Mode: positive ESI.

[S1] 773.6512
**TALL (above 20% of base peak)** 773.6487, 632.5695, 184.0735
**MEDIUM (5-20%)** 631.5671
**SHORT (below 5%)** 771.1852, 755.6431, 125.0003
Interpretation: Lipid: SM 39:1;O2 (C44H89N2O6P, [M+H]+). Elutes at 7.4 min.
Assigned peaks: 773.6487 precursor; 755.6431 C44H88N2O5P+ loss of H2O; 184.0735 C5H15NO4P+

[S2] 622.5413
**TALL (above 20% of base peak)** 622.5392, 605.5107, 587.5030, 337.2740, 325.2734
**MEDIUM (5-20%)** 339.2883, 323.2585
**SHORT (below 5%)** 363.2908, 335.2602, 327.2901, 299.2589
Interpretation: Lipid: DG 35:3 (C38H68O5, [M+NH4]+). Only the total of carbons and double bonds is known. Elutes at 7.5 min.
Assigned peaks: 622.5392 precursor; 605.5107 C38H69O5+ loss of NH3; 587.5030 C38H67O4+ loss of H2O + NH3; 339.2883 C21H39O3+; 337.2740 C21H37O3+; 327.2901 C20H39O3+; 325.2734 C20H37O3+; 323.2585 C20H35O3+

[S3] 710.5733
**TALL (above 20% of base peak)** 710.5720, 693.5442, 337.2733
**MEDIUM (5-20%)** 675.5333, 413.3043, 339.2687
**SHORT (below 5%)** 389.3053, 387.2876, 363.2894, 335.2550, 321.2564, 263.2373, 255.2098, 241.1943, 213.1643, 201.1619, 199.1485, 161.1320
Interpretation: DG 18:2_24:6, C45H72O5, [M+NH4]+; diacylglycerol by its class-specific fragments. Elutes at 7.5 min.
Assigned peaks: 710.5720 precursor; 693.5442 C45H73O5+ loss of NH3; 675.5333 C45H71O4+ loss of H2O + NH3; 413.3043 C27H41O3+; 389.3053 C25H41O3+; 387.2876 C25H39O3+; 363.2894 C23H39O3+; 339.2687 C24H35O+; 337.2733 C21H37O3+; 321.2564 C24H33+; 241.1943 C18H25+

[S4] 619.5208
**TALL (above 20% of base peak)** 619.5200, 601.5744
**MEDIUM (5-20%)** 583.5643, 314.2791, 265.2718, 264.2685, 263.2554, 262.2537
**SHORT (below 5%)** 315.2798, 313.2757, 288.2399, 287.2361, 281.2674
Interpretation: No confident match or formula. Elutes at 7.6 min.

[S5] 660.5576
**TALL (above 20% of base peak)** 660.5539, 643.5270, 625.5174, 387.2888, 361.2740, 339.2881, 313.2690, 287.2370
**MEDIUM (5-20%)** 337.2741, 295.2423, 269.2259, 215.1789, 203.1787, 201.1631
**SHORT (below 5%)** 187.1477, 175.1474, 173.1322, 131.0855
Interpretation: diacylglycerol; DG 38:5; C41H70O5; [M+NH4]+. Only the total of carbons and double bonds is known. Elutes at 7.6 min.
Assigned peaks: 660.5539 precursor; 643.5270 C41H71O5+ loss of NH3; 625.5174 C41H69O4+ loss of H2O + NH3; 387.2888 C25H39O3+; 361.2740 C23H37O3+; 339.2881 C21H39O3+; 337.2741 C21H37O3+; 295.2423 C22H31+; 287.2370 C20H31O+; 269.2259 C20H29+; 215.1789 C16H23+; 203.1787 C15H23+; 201.1631 C15H21+; 187.1477 C14H19+; 175.1474 C13H19+; 173.1322 C13H17+; 131.0855 C10H11+

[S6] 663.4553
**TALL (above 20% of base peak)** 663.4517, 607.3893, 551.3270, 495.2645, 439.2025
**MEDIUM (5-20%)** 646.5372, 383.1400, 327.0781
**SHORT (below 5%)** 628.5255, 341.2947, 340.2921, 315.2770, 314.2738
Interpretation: C42H63O4P, [M+H]+: Tris(2,4-di-tert-butylphenyl)phosphate or an isomer (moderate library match). CC(C)(C)c1ccc(OP(=O)(Oc2ccc(C(C)(C)C)cc2C(C)(C)C)Oc2ccc(C(C)(C)C)cc2C(C)(C)C)c(C(C)(C)C)c1. Class: Organic acids and derivatives > Organic phosphoric acids and derivatives. Elutes at 7.6 min.
Assigned peaks: 663.4517 precursor; 607.3893 C38H56O4P+ loss of C4H8; 551.3270 C34H48O4P+; 495.2645 C30H40O4P+; 439.2025 C26H32O4P+; 383.1400 C22H24O4P+

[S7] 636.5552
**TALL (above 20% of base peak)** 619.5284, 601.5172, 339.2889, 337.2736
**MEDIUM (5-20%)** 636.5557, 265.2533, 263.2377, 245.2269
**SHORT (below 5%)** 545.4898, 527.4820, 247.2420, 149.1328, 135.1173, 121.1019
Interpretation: diacylglycerol; DG 18:1_18:2; C39H70O5; [M+NH4]+. Elutes at 7.6 min.
Assigned peaks: 636.5557 precursor; 619.5284 C39H71O5+ loss of NH3; 601.5172 C39H69O4+ loss of H2O + NH3; 527.4820 C36H63O2+; 339.2889 C21H39O3+; 337.2736 C21H37O3+; 265.2533 C18H33O+; 263.2377 C18H31O+; 245.2269 C18H29+

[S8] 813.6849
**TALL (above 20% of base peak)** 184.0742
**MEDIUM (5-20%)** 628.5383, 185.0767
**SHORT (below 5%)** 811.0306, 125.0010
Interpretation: SM 42:2;O2, C47H93N2O6P, [M+H]+; sphingomyelin by its class-specific fragments. Elutes at 7.6 min.
Assigned peaks: 184.0742 C5H15NO4P+

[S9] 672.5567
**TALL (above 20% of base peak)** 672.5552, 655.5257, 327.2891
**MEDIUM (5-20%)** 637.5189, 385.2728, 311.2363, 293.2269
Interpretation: Lipid: DG 17:0_22:6 (C42H70O5, [M+NH4]+). Elutes at 7.6 min.
Assigned peaks: 672.5552 precursor; 637.5189 C42H69O4+ loss of H2O + NH3; 385.2728 C25H37O3+; 327.2891 C20H39O3+; 311.2363 C22H31O+; 293.2269 C22H29+

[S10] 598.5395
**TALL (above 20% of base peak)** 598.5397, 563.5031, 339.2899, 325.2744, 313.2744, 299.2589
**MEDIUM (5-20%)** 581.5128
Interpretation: Lipid: DG 33:1 (C36H68O5, [M+NH4]+). Only the total of carbons and double bonds is known. Elutes at 7.7 min.
Assigned peaks: 598.5397 precursor; 581.5128 C36H69O5+ loss of NH3; 563.5031 C36H67O4+ loss of H2O + NH3; 339.2899 C21H39O3+; 325.2744 C20H37O3+; 313.2744 C19H37O3+; 299.2589 C18H35O3+

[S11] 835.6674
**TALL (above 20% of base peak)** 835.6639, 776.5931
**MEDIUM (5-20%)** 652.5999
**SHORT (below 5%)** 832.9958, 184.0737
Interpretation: [M+Na]+ of SM 42:2;O2, C47H93N2O6P. Estimated probability 0.95. Elutes at 7.7 min.
Assigned peaks: 835.6639 precursor; 776.5931 C44H84NNaO6P+ loss of C3H9N

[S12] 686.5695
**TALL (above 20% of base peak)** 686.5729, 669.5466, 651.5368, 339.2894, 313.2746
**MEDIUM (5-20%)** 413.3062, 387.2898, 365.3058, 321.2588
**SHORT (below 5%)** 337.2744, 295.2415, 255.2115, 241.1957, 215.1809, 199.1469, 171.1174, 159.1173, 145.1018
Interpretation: Fragments are those of a diacylglycerol. Mass fits DG 40:6, C43H72O5, as [M+NH4]+. Only the total of carbons and double bonds is known. Elutes at 7.8 min.
Assigned peaks: 686.5729 precursor; 669.5466 C43H73O5+ loss of NH3; 651.5368 C43H71O4+ loss of H2O + NH3; 413.3062 C27H41O3+; 387.2898 C25H39O3+; 365.3058 C23H41O3+; 339.2894 C21H39O3+; 321.2588 C24H33+; 313.2746 C19H37O3+; 295.2415 C22H31+; 241.1957 C18H25+

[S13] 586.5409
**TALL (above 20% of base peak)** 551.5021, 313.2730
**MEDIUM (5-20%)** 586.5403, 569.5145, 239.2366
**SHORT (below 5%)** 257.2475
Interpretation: Fragments are those of a diacylglycerol. Mass fits DG 16:0_16:0, C35H68O5, as [M+NH4]+. Elutes at 7.8 min.
Assigned peaks: 586.5403 precursor; 569.5145 C35H69O5+ loss of NH3; 551.5021 C35H67O4+ loss of H2O + NH3; 313.2730 C19H37O3+; 257.2475 C16H33O2+; 239.2366 C16H31O+

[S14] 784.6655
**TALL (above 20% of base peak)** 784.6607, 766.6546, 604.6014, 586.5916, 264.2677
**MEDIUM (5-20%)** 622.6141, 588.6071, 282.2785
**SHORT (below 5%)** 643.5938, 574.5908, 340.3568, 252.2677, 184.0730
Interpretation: Likely formula C46H89NO8 ([M+H]+, ion C46H90NO8+). Estimated probability 1.00. Elutes at 7.9 min.
Assigned peaks: 784.6607 precursor; 766.6546 C46H88NO7+ loss of H2O; 622.6141 C40H80NO3+; 604.6014 C40H78NO2+; 588.6071 C40H78NO+; 586.5916 C40H76NO+; 574.5908 C39H76NO+; 282.2785 C18H36NO+; 264.2677 C18H34N+

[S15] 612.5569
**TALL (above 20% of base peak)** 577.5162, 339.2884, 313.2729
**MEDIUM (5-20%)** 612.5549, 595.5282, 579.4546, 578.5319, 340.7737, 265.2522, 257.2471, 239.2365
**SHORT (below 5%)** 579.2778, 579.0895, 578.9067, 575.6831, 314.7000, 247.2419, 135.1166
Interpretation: [M+NH4]+ of DG 16:0_18:1, C37H70O5 (rule-based lipid annotation). Elutes at 7.9 min.
Assigned peaks: 612.5549 precursor; 595.5282 C37H71O5+ loss of NH3; 577.5162 C37H69O4+ loss of H2O + NH3; 339.2884 C21H39O3+; 313.2729 C19H37O3+; 265.2522 C18H33O+; 257.2471 C16H33O2+; 247.2419 C18H31+; 239.2365 C16H31O+

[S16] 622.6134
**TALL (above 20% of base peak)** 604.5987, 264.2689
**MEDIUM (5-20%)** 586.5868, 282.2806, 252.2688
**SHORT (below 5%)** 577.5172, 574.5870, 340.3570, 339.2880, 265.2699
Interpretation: Cer 18:1;O2/22:0, C40H79NO3, [M+H]+; ceramide by its class-specific fragments. Elutes at 7.9 min.
Assigned peaks: 282.2806 C18H36NO+; 264.2689 C18H34N+; 252.2688 C17H34N+

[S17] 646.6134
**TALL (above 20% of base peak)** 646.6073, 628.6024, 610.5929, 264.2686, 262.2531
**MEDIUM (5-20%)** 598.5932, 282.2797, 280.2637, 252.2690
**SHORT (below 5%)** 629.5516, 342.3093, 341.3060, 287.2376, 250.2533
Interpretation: Cer 42:3;O2, C42H79NO3, [M+H]+; ceramide by its class-specific fragments. Elutes at 8.1 min.
Assigned peaks: 646.6073 precursor; 628.6024 C42H78NO2+ loss of H2O; 610.5929 C42H76NO+ loss of 2 H2O; 598.5932 C41H76NO+ loss of CH4O2; 282.2797 C18H36NO+; 280.2637 C18H34NO+; 264.2686 C18H34N+; 262.2531 C18H32N+; 252.2690 C17H34N+; 250.2533 C17H32N+

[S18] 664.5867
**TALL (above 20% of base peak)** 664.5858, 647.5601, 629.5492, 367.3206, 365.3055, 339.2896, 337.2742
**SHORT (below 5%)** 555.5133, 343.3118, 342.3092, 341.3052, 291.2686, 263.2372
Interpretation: Fragments are those of a diacylglycerol. Mass fits DG 38:3, C41H74O5, as [M+NH4]+. Elutes at 8.1 min.
Assigned peaks: 664.5858 precursor; 647.5601 C41H75O5+ loss of NH3; 629.5492 C41H73O4+ loss of H2O + NH3; 367.3206 C23H43O3+; 365.3055 C23H41O3+; 339.2896 C21H39O3+; 337.2742 C21H37O3+

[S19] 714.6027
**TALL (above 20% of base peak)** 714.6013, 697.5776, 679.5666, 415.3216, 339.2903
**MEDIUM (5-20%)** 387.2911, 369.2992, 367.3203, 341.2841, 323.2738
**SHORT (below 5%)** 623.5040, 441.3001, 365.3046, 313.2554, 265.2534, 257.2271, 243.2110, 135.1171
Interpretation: Fragments are those of a diacylglycerol. Mass fits DG 18:1_24:5, C45H76O5, as [M+NH4]+. Elutes at 8.1 min.
Assigned peaks: 714.6013 precursor; 697.5776 C45H77O5+ loss of NH3; 679.5666 C45H75O4+ loss of H2O + NH3; 415.3216 C27H43O3+; 387.2911 C25H39O3+; 369.2992 C22H41O4+; 367.3203 C23H43O3+; 341.2841 C24H37O+; 339.2903 C21H39O3+; 323.2738 C24H35+

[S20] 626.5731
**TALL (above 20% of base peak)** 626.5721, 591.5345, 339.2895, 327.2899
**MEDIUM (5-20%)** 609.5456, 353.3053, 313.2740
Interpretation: diacylglycerol; DG 35:1; C38H72O5; [M+NH4]+. Only the total of carbons and double bonds is known. Elutes at 8.2 min.
Assigned peaks: 626.5721 precursor; 609.5456 C38H73O5+ loss of NH3; 591.5345 C38H71O4+ loss of H2O + NH3; 353.3053 C22H41O3+; 339.2895 C21H39O3+; 327.2899 C20H39O3+; 313.2740 C19H37O3+

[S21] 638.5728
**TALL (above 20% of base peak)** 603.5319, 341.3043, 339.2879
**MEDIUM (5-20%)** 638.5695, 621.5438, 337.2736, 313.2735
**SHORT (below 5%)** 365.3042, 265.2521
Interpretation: diacylglycerol; DG 18:1_18:1; C39H72O5; [M+NH4]+. Chain lengths come from the fragments; sn-positions and double-bond positions are open. Elutes at 8.2 min.
Assigned peaks: 638.5695 precursor; 621.5438 C39H73O5+ loss of NH3; 603.5319 C39H71O4+ loss of H2O + NH3; 341.3043 C21H41O3+; 339.2879 C21H39O3+; 337.2736 C21H37O3+; 313.2735 C19H37O3+

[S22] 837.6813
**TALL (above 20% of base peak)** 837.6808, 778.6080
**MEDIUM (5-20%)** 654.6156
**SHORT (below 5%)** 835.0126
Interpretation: [M+Na]+ of SM 42:1;O2, C47H95N2O6P. Estimated probability 0.94. Elutes at 8.3 min.
Assigned peaks: 837.6808 precursor; 778.6080 C44H86NNaO6P+ loss of C3H9N

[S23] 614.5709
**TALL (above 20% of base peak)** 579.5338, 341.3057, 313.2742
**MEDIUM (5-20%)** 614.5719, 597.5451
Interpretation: Fragments are those of a diacylglycerol. Mass fits DG 16:0_18:0, C37H72O5, as [M+NH4]+. The spectrum gives chain length, not branching or attachment site. Elutes at 8.4 min.
Assigned peaks: 614.5719 precursor; 597.5451 C37H73O5+ loss of NH3; 579.5338 C37H71O4+ loss of H2O + NH3; 341.3057 C21H41O3+; 313.2742 C19H37O3+

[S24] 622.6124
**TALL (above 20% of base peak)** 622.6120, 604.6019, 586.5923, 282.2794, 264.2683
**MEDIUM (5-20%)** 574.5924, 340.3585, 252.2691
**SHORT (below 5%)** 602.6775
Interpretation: Head-group and chain ions give ceramide: Cer 18:1;O2/22:0, C40H79NO3, [M+H]+. Double-bond positions are not determined. Elutes at 8.4 min.
Assigned peaks: 622.6120 precursor; 604.6019 C40H78NO2+ loss of H2O; 586.5923 C40H76NO+ loss of 2 H2O; 574.5924 C39H76NO+ loss of CH4O2; 340.3585 C22H46NO+; 282.2794 C18H36NO+; 264.2683 C18H34N+; 252.2691 C17H34N+

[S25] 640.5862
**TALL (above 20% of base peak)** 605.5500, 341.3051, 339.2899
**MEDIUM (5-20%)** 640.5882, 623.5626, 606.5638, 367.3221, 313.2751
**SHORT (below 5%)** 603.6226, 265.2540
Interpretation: DG 18:0_18:1, C39H74O5, [M+NH4]+; diacylglycerol by its class-specific fragments. Elutes at 8.4 min.
Assigned peaks: 640.5882 precursor; 623.5626 C39H75O5+ loss of NH3; 605.5500 C39H73O4+ loss of H2O + NH3; 367.3221 C23H43O3+; 341.3051 C21H41O3+; 339.2899 C21H39O3+; 313.2751 C19H37O3+

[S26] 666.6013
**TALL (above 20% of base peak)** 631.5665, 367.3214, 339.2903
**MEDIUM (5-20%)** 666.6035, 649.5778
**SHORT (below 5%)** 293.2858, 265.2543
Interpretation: DG 18:1_20:1, C41H76O5, [M+NH4]+; diacylglycerol by its class-specific fragments. Double-bond positions are not determined. Elutes at 8.5 min.
Assigned peaks: 666.6035 precursor; 649.5778 C41H77O5+ loss of NH3; 631.5665 C41H75O4+ loss of H2O + NH3; 367.3214 C23H43O3+; 339.2903 C21H39O3+

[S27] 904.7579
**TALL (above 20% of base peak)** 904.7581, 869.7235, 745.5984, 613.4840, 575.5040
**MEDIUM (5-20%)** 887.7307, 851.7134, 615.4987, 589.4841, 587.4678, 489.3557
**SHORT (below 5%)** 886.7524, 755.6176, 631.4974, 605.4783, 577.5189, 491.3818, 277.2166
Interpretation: Likely formula C55H98O8 ([M+NH4]+, ion C55H102NO8+). Class: Glycerolipids. Estimated probability 0.97. Elutes at 8.5 min.
Assigned peaks: 904.7581 precursor; 887.7307 C55H99O8+ loss of NH3; 869.7235 C55H97O7+ loss of H2O + NH3; 851.7134 C55H95O6+ loss of 2 H2O + NH3; 745.5984 C46H81O7+; 631.4974 C39H67O6+; 615.4987 C39H67O5+; 589.4841 C37H65O5+; 587.4678 C37H63O5+; 577.5189 C37H69O4+; 575.5040 C37H67O4+; 489.3557 C30H49O5+; 277.2166 C18H29O2+

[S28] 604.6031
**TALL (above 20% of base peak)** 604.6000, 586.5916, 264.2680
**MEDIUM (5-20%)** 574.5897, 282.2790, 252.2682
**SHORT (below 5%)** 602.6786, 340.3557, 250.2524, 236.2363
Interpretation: The ion is C40H78NO2+. Class: Sphingolipids. Estimated probability 1.00. Elutes at 8.5 min.
Assigned peaks: 604.6000 precursor; 586.5916 C40H76NO+ loss of H2O; 574.5897 C39H76NO+ loss of CH2O; 340.3557 C22H46NO+; 282.2790 C18H36NO+; 264.2680 C18H34N+; 252.2682 C17H34N+

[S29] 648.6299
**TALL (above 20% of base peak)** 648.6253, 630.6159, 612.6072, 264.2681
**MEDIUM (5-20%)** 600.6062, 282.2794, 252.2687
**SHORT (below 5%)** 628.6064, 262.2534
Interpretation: ceramide; Cer 18:1;O2/24:1; C42H81NO3; [M+H]+. Elutes at 8.5 min.
Assigned peaks: 648.6253 precursor; 630.6159 C42H80NO2+ loss of H2O; 612.6072 C42H78NO+ loss of 2 H2O; 600.6062 C41H78NO+ loss of CH4O2; 282.2794 C18H36NO+; 264.2681 C18H34N+; 252.2687 C17H34N+

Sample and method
Species: Mus musculus
Genotype: wild type
Material: liver
Medium: high fat diet for 10 weeks
Method: QTOF positive mode
Project: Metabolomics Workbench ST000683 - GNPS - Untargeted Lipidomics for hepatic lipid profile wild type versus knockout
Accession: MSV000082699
